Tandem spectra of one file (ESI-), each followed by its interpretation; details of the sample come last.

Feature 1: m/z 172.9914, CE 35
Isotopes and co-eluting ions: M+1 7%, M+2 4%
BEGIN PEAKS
1. 79.9569/12
2. 93.0340/100 (C6H5O- (loss of SO3))
3. 172.9906/5 (C6H5O4S- (precursor))
END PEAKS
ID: C6H5O4S-; most likely C6H6O4S as [M-H]-. No structure assigned. tR 65 s.
Structure candidates for C6H6O4S [M-H]-, most likely first: 0.15 O-phenolsulfonic acid, O=S(=O)(O)c1ccccc1O; 0.14 Phenylsulfate, O=S(=O)(O)Oc1ccccc1; 0.09 m-Phenolsulfonic acid, O=S(=O)(O)c1cccc(O)c1; 0.09 Phenolsulfonic acid, O=S(=O)(O)c1ccc(O)cc1; 0.53 other

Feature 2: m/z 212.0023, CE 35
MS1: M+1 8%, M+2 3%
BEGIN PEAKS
1. 79.9569/100
2. 80.9647/48 (HO3S- (loss of C8H5NO))
3. 92.0501/4 (C6H6N- (loss of C2O4S))
4. 132.0448/16 (C8H6NO- (loss of SO3))
5. 212.0013/4 (C8H6NO4S- (precursor))
END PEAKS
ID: C8H6NO4S-; most likely C8H7NO4S as [M-H]-. No structure assigned. Likely class: Organic sulfuric acids and derivatives. tR 66 s.
Structure candidates for C8H7NO4S [M-H]-, most likely first: 0.30 Indoxyl sulfate, O=S(=O)(O)Oc1c[nH]c2ccccc12; 0.03 O=S(=O)(O)Oc1ccc2[nH]ccc2c1 (in silico); 0.67 other

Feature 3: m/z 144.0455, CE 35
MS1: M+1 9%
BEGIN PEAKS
1. 41.0029/1 (C2HO- (loss of C7H5N))
2. 41.9981/1 (CNO- (loss of C8H6))
3. 57.9753/4
4. 61.9880/2
5. 65.9981/2 (C3NO- (loss of C6H6))
6. 115.0422/2 (C8H5N-•)
7. 116.0500/6 (C8H6N- (loss of CO))
8. 117.0344/1 (C8H5O- (loss of HCN))
9. 126.0343/4
10. 144.0448/100 (C9H6NO- (precursor))
END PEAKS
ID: The ion is C9H6NO-. tR 67 s.

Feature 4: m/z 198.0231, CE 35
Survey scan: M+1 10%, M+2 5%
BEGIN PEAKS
1. 41.0029/18 (C2HO- (loss of C6H7NO2S))
2. 41.9981/10 (CNO- (loss of C7H8O2S))
3. 55.0332/4
4. 59.0134/18 (C2H3O2- (loss of C6H5NOS))
5. 63.9621/9
6. 92.0501/50 (C6H6N- (loss of C2H2O3S))
7. 97.0233/3
8. 134.0605/100 (C8H8NO- (loss of O2S))
9. 150.0550/5 (C8H8NO2- (loss of OS))
10. 198.0228/5 (C8H8NO3S- (precursor))
END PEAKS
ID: The ion is C8H8NO3S-. Likely class: Benzene and substituted derivatives. tR 68 s.

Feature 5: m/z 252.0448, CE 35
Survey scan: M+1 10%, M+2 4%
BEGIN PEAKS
1. 63.9620/58
2. 92.0501/30 (C6H6N- (loss of C4H4N2O3S))
3. 156.0118/100 (C6H6NO2S- (loss of C4H4N2O))
END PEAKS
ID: C10H10N3O3S-; most likely C10H11N3O3S as [M-H]-. No structure assigned. Likely class: Benzene and substituted derivatives. tR 68 s.

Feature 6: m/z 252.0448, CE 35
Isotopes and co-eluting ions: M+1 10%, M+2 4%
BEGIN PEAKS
1. 63.9620/100
2. 64.9614/7
3. 92.0501/25 (C6H6N- (loss of C4H4N2O3S))
4. 93.0534/29
5. 156.0118/69 (C6H6NO2S- (loss of C4H4N2O))
6. 157.0151/77
END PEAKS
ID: C10H10N3O3S-; most likely C10H11N3O3S as [M-H]-. No structure assigned. Likely class: Benzene and substituted derivatives. tR 69 s.

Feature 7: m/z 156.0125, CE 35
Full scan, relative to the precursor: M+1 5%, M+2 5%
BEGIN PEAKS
1. 57.9753/4
2. 59.0134/13 (C2H3O2- (loss of C4H3NS))
3. 60.0168/5
4. 63.9620/100
5. 92.0501/21 (C6H6N- (loss of O2S))
6. 156.0118/7 (C6H6NO2S- (precursor))
END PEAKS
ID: The ion is C6H6NO2S-. Possibly formed in the source. tR 69 s.

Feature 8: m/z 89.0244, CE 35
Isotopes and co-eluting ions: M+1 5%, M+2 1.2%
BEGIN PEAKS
1. 41.0028/27 (C2HO- (loss of CH4O2))
2. 43.0185/100 (C2H3O- (loss of CH2O2))
3. 89.0239/53 (C3H5O3- (precursor))
END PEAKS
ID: The ion is C3H5O3-. tR 70 s.

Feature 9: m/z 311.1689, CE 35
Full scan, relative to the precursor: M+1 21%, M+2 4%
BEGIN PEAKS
1. 79.9569/5
2. 170.0033/4
3. 183.0112/100 (C8H7O3S- (loss of C9H20))
4. 184.0191/19 (C8H8O3S-•)
5. 197.0268/5 (C9H9O3S- (loss of C8H18))
6. 311.1676/73 (C17H27O3S- (precursor))
END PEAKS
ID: C17H27O3S-; most likely C17H28O3S as [M-H]-. No structure assigned. Likely class: Benzene and substituted derivatives. tR 70 s.
Structure candidates for C17H28O3S [M-H]-, most likely first: 0.13 4-undecan-3-ylbenzenesulfonic acid, CCCCCCCCC(CC)c1ccc(S(=O)(=O)O)cc1; 0.11 4-undecan-6-ylbenzenesulfonic acid, CCCCCC(CCCCC)c1ccc(S(=O)(=O)O)cc1; 0.07 C11-LAS, CCCCCCC(CCCC)c1ccc(S(=O)(=O)O)cc1; 0.07 4-undecan-2-ylbenzenesulfonic acid, CCCCCCCCCC(C)c1ccc(S(=O)(=O)O)cc1; 0.62 other

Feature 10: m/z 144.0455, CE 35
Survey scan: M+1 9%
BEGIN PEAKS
1. 41.0028/2 (C2HO- (loss of C7H5N))
2. 41.9981/1 (CNO- (loss of C8H6))
3. 61.9879/7
4. 65.9981/3 (C3NO- (loss of C6H6))
5. 115.0422/2 (C8H5N-•)
6. 116.0500/7 (C8H6N- (loss of CO))
7. 117.0338/1 (C8H5O- (loss of HCN))
8. 126.0343/4
9. 142.0295/1
10. 144.0448/100 (C9H6NO- (precursor))
END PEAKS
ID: The ion is C9H6NO-. tR 72 s.

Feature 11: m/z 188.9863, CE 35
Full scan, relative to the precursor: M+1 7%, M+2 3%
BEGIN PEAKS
1. 79.9569/20
2. 80.9647/12 (HO3S- (loss of C6H4O2))
3. 108.0211/9
4. 109.0289/100 (C6H5O2- (loss of SO3))
5. 188.9856/5 (C6H5O5S- (precursor))
END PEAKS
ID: C6H5O5S-; most likely C6H6O5S as [M-H]-. No structure assigned. tR 72 s.
Structure candidates for C6H6O5S [M-H]-, most likely first: 0.17 Pyrocatechol sulfate, O=S(=O)(O)Oc1ccccc1O; 0.05 Quinol sulfate, O=S(=O)(O)Oc1ccc(O)cc1; 0.78 other

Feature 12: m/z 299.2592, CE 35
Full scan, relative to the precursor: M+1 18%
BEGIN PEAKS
1. 59.0135/6 (C2H3O2-)
2. 85.0655/17 (C5H9O-)
3. 96.9596/7
4. 141.1280/7 (C9H17O- (loss of C9H18O2))
5. 169.1595/7 (C11H21O- (loss of C7H14O2))
6. 185.0073/7
7. 223.0280/6
8. 253.2530/6 (C17H33O- (loss of CH2O2))
9. 255.2324/15 (C16H31O2- (loss of C2H4O))
10. 299.2588/100 (C18H35O3- (precursor))
END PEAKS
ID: The ion is C18H35O3-. tR 72 s.

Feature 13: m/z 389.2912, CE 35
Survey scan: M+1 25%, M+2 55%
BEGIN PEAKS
1. 59.0134/100 (C2H3O2-)
END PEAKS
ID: The ion is C21H41O6-. tR 73 s.

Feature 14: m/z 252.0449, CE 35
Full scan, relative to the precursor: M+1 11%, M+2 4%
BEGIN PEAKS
1. 63.9620/55
2. 92.0501/29 (C6H6N- (loss of C4H4N2O3S))
3. 156.0118/100 (C6H6NO2S- (loss of C4H4N2O))
END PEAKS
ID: C10H10N3O3S-; most likely C10H11N3O3S as [M-H]-. No structure assigned. Likely class: Benzene and substituted derivatives. tR 73 s.

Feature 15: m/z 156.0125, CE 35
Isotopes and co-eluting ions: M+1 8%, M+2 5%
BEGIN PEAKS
1. 41.9981/5 (CNO- (loss of C5H6OS))
2. 59.0134/43 (C2H3O2- (loss of C4H3NS))
3. 60.0168/17
4. 63.9620/100
5. 92.0501/21 (C6H6N- (loss of O2S))
6. 156.0118/7 (C6H6NO2S- (precursor))
END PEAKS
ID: The ion is C6H6NO2S-. Possibly formed in the source. tR 73 s.

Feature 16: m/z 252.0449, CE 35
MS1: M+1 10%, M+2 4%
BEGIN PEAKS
1. 63.9620/100
2. 64.9614/6
3. 92.0501/28 (C6H6N- (loss of C4H4N2O3S))
4. 93.0535/28
5. 109.0483/3
6. 156.0118/69 (C6H6NO2S- (loss of C4H4N2O))
7. 157.0151/79
END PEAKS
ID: C10H10N3O3S-; most likely C10H11N3O3S as [M-H]-. No structure assigned. Likely class: Benzene and substituted derivatives. tR 74 s.

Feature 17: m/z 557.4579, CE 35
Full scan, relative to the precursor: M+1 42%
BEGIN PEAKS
1. 61.9394/2
2. 61.9414/2
3. 61.9879/5
4. 221.1538/7 (C14H21O2-)
5. 277.2161/4 (C18H29O2-)
6. 278.2238/6 (C18H30O2-•)
7. 279.2317/7 (C18H31O2-)
8. 495.4556/7 (C35H59O- (loss of CH2O3))
9. 539.4454/10 (C36H59O3- (loss of H2O))
10. 557.4555/100 (C36H61O4- (precursor))
END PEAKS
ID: Tentative composition C36H61O4-. Likely class: Fatty Acyls. tR 74 s.

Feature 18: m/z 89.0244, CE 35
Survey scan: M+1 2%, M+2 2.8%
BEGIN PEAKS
1. 41.0029/24 (C2HO- (loss of CH4O2))
2. 43.0185/100 (C2H3O- (loss of CH2O2))
3. 89.0239/49 (C3H5O3- (precursor))
END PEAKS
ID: The ion is C3H5O3-. tR 74 s.

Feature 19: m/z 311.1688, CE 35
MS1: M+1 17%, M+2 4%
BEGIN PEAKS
1. 79.9570/5
2. 170.0037/3
3. 183.0114/100 (C8H7O3S- (loss of C9H20))
4. 184.0192/20 (C8H8O3S-•)
5. 197.0270/5 (C9H9O3S- (loss of C8H18))
6. 311.1677/74 (C17H27O3S- (precursor))
END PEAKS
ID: C17H27O3S-; most likely C17H28O3S as [M-H]-. No structure assigned. Likely class: Benzene and substituted derivatives. tR 75 s.
Structure candidates for C17H28O3S [M-H]-, most likely first: 0.13 4-undecan-3-ylbenzenesulfonic acid, CCCCCCCCC(CC)c1ccc(S(=O)(=O)O)cc1; 0.11 4-undecan-6-ylbenzenesulfonic acid, CCCCCC(CCCCC)c1ccc(S(=O)(=O)O)cc1; 0.07 C11-LAS, CCCCCCC(CCCC)c1ccc(S(=O)(=O)O)cc1; 0.07 4-undecan-2-ylbenzenesulfonic acid, CCCCCCCCCC(C)c1ccc(S(=O)(=O)O)cc1; 0.62 other

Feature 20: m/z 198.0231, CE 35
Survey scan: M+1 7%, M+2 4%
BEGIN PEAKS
1. 41.0029/13 (C2HO- (loss of C6H7NO2S))
2. 41.9981/3
3. 59.0134/10 (C2H3O2- (loss of C6H5NOS))
4. 63.9620/7
5. 92.0501/48 (C6H6N- (loss of C2H2O3S))
6. 134.0605/100 (C8H8NO- (loss of O2S))
7. 150.0553/4
8. 198.0221/6 (C8H8NO3S- (precursor))
END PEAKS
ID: The ion is C8H8NO3S-. Likely class: Benzene and substituted derivatives. tR 75 s.

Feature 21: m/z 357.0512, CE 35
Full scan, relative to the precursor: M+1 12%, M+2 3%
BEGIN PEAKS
1. 61.9879/100
2. 134.0605/4
3. 198.0222/5 (C8H8NO3S- (loss of C4H5N3O4))
END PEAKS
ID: Tentative composition C12H13N4O7S-. tR 75 s.

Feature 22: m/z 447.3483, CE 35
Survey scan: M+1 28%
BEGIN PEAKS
1. 59.0134/5 (C2H3O2-)
2. 96.9596/4
3. 229.9958/23
4. 279.2317/7 (C18H31O2- (loss of C10H16O2))
5. 350.0404/9
6. 385.3461/8 (C27H45O- (loss of CH2O3))
7. 403.3570/100 (C27H47O2- (loss of CO2))
8. 404.3605/7
9. 429.3363/16 (C28H45O3- (loss of H2O))
10. 447.3467/81 (C28H47O4- (precursor))
END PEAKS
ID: C28H47O4-; most likely C28H48O4 as [M-H]-. No structure assigned. Likely class: Fatty Acyls. tR 76 s.

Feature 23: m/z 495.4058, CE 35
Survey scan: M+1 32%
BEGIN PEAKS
1. 169.1591/39 (C11H21O-)
2. 171.1020/8 (C9H15O3-)
3. 179.1435/20 (C12H19O-)
4. 197.1539/44 (C12H21O2-)
5. 213.1488/11 (C12H21O3-)
6. 215.1643/69 (C12H23O3-)
7. 279.2318/48 (C18H31O2-)
8. 297.2427/48 (C18H33O3- (loss of C12H22O2))
9. 477.3936/14 (C30H53O4- (loss of H2O))
10. 495.4039/100 (C30H55O5- (precursor))
END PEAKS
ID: The ion is C30H55O5-. tR 77 s.

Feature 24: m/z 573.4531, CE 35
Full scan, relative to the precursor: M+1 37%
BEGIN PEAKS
1. 171.1020/9 (C9H15O3-)
2. 195.1382/6 (C12H19O2-)
3. 223.1331/36 (C13H19O3-)
4. 277.2162/11 (C18H29O2-)
5. 279.2317/19 (C18H31O2-)
6. 293.2113/11 (C18H29O3-)
7. 295.2268/19 (C18H31O3-)
8. 297.2426/6 (C18H33O3-)
9. 555.4404/11 (C36H59O4- (loss of H2O))
10. 573.4506/100 (C36H61O5- (precursor))
END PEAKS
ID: The ion is C36H61O5-. tR 78 s.

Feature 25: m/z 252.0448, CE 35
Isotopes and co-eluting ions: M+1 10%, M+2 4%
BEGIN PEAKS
1. 63.9620/61
2. 92.0500/32 (C6H6N- (loss of C4H4N2O3S))
3. 156.0117/100 (C6H6NO2S- (loss of C4H4N2O))
END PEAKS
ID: C10H10N3O3S-; most likely C10H11N3O3S as [M-H]-. No structure assigned. Likely class: Benzene and substituted derivatives. tR 79 s.

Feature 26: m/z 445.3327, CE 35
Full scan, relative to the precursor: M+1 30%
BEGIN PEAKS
1. 59.0134/6 (C2H3O2-)
2. 83.0498/6 (C5H7O-)
3. 96.9596/4
4. 205.1589/5 (C14H21O-)
5. 222.1617/3 (C14H22O2-•)
6. 223.1695/6 (C14H23O2-)
7. 383.3306/6 (C27H43O- (loss of CH2O3))
8. 401.3416/26 (C27H45O2- (loss of CO2))
9. 427.3208/8 (C28H43O3- (loss of H2O))
10. 445.3313/100 (C28H45O4- (precursor))
END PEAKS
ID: The ion is C28H45O4-. tR 79 s.

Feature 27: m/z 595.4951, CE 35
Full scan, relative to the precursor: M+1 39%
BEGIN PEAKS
1. 141.1279/5 (C9H17O-)
2. 171.1020/8 (C9H15O3-)
3. 279.2318/52 (C18H31O2-)
4. 281.2474/18 (C18H33O2-)
5. 295.2270/9 (C18H31O3-)
6. 297.2426/37 (C18H33O3-)
7. 313.2377/26 (C18H33O4-)
8. 315.2531/52 (C18H35O4-)
9. 577.4816/13 (C36H65O5- (loss of H2O))
10. 595.4927/100 (C36H67O6- (precursor))
END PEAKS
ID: The ion is C36H67O6-. Likely class: Fatty Acyls. tR 79 s.

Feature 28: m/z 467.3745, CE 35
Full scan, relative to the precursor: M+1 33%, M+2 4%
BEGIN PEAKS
1. 113.0967/14 (C7H13O-)
2. 141.1279/23 (C9H17O-)
3. 169.1227/23 (C10H17O2-)
4. 187.1332/39 (C10H19O3-)
5. 263.2370/10 (C18H31O-)
6. 279.2318/27 (C18H31O2- (loss of C10H20O3))
7. 297.2426/27 (C18H33O3- (loss of C10H18O2))
8. 423.3832/14 (C27H51O3- (loss of CO2))
9. 449.3624/23 (C28H49O4- (loss of H2O))
10. 467.3726/100 (C28H51O5- (precursor))
END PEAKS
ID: C28H51O5-; most likely C28H52O5 as [M-H]-. No structure assigned. Likely class: Fatty Acyls. tR 79 s.

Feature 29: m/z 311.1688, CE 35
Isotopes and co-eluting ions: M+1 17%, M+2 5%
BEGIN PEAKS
1. 79.9569/4
2. 170.0037/3
3. 183.0113/100 (C8H7O3S- (loss of C9H20))
4. 184.0192/19 (C8H8O3S-•)
5. 197.0270/5 (C9H9O3S- (loss of C8H18))
6. 311.1678/73 (C17H27O3S- (precursor))
END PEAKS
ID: C17H27O3S-; most likely C17H28O3S as [M-H]-. No structure assigned. Likely class: Benzene and substituted derivatives. tR 80 s.
Structure candidates for C17H28O3S [M-H]-, most likely first: 0.13 4-undecan-3-ylbenzenesulfonic acid, CCCCCCCCC(CC)c1ccc(S(=O)(=O)O)cc1; 0.11 4-undecan-6-ylbenzenesulfonic acid, CCCCCC(CCCCC)c1ccc(S(=O)(=O)O)cc1; 0.07 C11-LAS, CCCCCCC(CCCC)c1ccc(S(=O)(=O)O)cc1; 0.07 4-undecan-2-ylbenzenesulfonic acid, CCCCCCCCCC(C)c1ccc(S(=O)(=O)O)cc1; 0.62 other

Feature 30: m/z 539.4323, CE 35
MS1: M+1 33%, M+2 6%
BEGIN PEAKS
1. 141.1279/3
2. 179.1798/6 (C13H23-)
3. 223.1695/6 (C14H23O2-)
4. 297.2425/15 (C18H33O3-)
5. 313.2379/7 (C18H33O4-)
6. 315.2530/100 (C18H35O4-)
7. 539.4302/27 (C32H59O6- (precursor))
END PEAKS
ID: The ion is C32H59O6-. Likely class: Fatty Acyls. tR 80 s.

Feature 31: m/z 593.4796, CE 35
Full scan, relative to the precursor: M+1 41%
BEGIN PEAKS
1. 171.1020/13 (C9H15O3-)
2. 277.2162/13 (C18H29O2-)
3. 279.2318/11 (C18H31O2-)
4. 295.2270/9 (C18H31O3-)
5. 297.2426/19 (C18H33O3-)
6. 315.2531/24 (C18H35O4-)
7. 371.3307/13 (C26H43O-)
8. 557.4561/7 (C36H61O4- (loss of 2 H2O))
9. 575.4666/16 (C36H63O5- (loss of H2O))
10. 593.4772/100 (C36H65O6- (precursor))
END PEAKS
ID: C36H65O6-; most likely C36H66O6 as [M-H]-. No structure assigned. Likely class: Fatty Acyls. tR 80 s.

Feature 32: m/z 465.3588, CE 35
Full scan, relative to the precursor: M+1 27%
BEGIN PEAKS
1. 59.0134/16 (C2H3O2-)
2. 167.1070/8 (C10H15O2-)
3. 279.2318/10 (C18H31O2- (loss of C10H18O3))
4. 295.2269/9 (C18H31O3- (loss of C10H18O2))
5. 297.2427/8 (C18H33O3- (loss of C10H16O2))
6. 349.2736/9 (C22H37O3- (loss of C6H12O2))
7. 405.3362/18 (C26H45O3- (loss of C2H4O2))
8. 421.3676/20 (C27H49O3- (loss of CO2))
9. 447.3467/23 (C28H47O4- (loss of H2O))
10. 465.3570/100 (C28H49O5- (precursor))
END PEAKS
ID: The ion is C28H49O5-. tR 80 s.

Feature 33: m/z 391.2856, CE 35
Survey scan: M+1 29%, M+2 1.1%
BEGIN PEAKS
1. 59.0134/31 (C2H3O2-)
2. 83.0498/10 (C5H7O-)
3. 99.0446/8 (C5H7O2-)
4. 167.1071/8 (C10H15O2-)
5. 195.0655/20 (C10H11O4- (loss of C14H28))
6. 223.1695/16 (C14H23O2- (loss of C10H16O2))
7. 233.1174/6 (C14H17O3- (loss of C10H22O))
8. 329.2839/11 (C23H37O- (loss of CH2O3))
9. 347.2943/86 (C23H39O2- (loss of CO2))
10. 391.2840/100 (C24H39O4- (precursor))
END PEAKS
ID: C24H39O4-; most likely C24H40O4 as [M-H]-. No structure assigned. tR 81 s.

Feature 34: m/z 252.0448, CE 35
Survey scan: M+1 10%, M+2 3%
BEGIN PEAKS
1. 63.9620/62
2. 92.0501/31 (C6H6N- (loss of C4H4N2O3S))
3. 156.0118/100 (C6H6NO2S- (loss of C4H4N2O))
END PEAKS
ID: C10H10N3O3S-; most likely C10H11N3O3S as [M-H]-. No structure assigned. Likely class: Benzene and substituted derivatives. tR 84 s.

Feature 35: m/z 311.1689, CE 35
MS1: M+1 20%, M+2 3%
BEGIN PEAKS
1. 79.9569/4
2. 87.0447/4
3. 170.0036/4
4. 183.0113/100 (C8H7O3S- (loss of C9H20))
5. 184.0191/18 (C8H8O3S-•)
6. 197.0269/5 (C9H9O3S- (loss of C8H18))
7. 249.2214/5
8. 267.2320/4
9. 293.2110/4
10. 311.1676/87 (C17H27O3S- (precursor))
END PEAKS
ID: C17H27O3S-; most likely C17H28O3S as [M-H]-. No structure assigned. Likely class: Benzene and substituted derivatives. tR 84 s.
Structure candidates for C17H28O3S [M-H]-, most likely first: 0.13 4-undecan-3-ylbenzenesulfonic acid, CCCCCCCCC(CC)c1ccc(S(=O)(=O)O)cc1; 0.11 4-undecan-6-ylbenzenesulfonic acid, CCCCCC(CCCCC)c1ccc(S(=O)(=O)O)cc1; 0.07 C11-LAS, CCCCCCC(CCCC)c1ccc(S(=O)(=O)O)cc1; 0.07 4-undecan-2-ylbenzenesulfonic acid, CCCCCCCCCC(C)c1ccc(S(=O)(=O)O)cc1; 0.62 other

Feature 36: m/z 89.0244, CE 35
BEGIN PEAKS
1. 41.0029/29 (C2HO- (loss of CH4O2))
2. 43.0185/100 (C2H3O- (loss of CH2O2))
3. 89.0239/56 (C3H5O3- (precursor))
END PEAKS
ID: The ion is C3H5O3-. tR 84 s.

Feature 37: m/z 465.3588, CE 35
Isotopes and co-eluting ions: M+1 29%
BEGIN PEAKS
1. 96.9596/7
2. 167.1071/12 (C10H15O2-)
3. 197.1175/10 (C11H17O3-)
4. 224.0612/10
5. 253.2165/11 (C16H29O2-)
6. 279.2318/64 (C18H31O2- (loss of C10H18O3))
7. 403.3569/10 (C27H47O2- (loss of CH2O3))
8. 421.3678/62 (C27H49O3- (loss of CO2))
9. 447.3472/12
10. 465.3572/100 (C28H49O5- (precursor))
END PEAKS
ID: C28H49O5-; most likely C28H50O5 as [M-H]-. No structure assigned. tR 86 s.

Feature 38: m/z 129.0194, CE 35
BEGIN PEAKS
1. 41.9981/42
2. 72.0086/7
3. 85.0290/100 (C4H5O2- (loss of CO2))
4. 129.0187/4 (C5H5O4- (precursor))
END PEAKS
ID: C5H5O4-; most likely C5H6O4 as [M-H]-. No structure assigned. tR 87 s.

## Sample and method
Organism or sample type: Homo sapiens
Instrument: Thermo Orbitrap Fusion Lumos Tribrid
Study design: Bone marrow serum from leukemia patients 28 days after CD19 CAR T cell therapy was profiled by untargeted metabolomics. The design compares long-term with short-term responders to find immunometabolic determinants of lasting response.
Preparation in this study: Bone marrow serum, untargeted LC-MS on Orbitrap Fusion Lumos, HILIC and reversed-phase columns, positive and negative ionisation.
Method: HILIC negative
Clinical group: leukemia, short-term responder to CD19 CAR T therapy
Material: bone marrow serum
Time: day 28 after CAR T infusion
Treatment: CD19 CAR T cell therapy
Study: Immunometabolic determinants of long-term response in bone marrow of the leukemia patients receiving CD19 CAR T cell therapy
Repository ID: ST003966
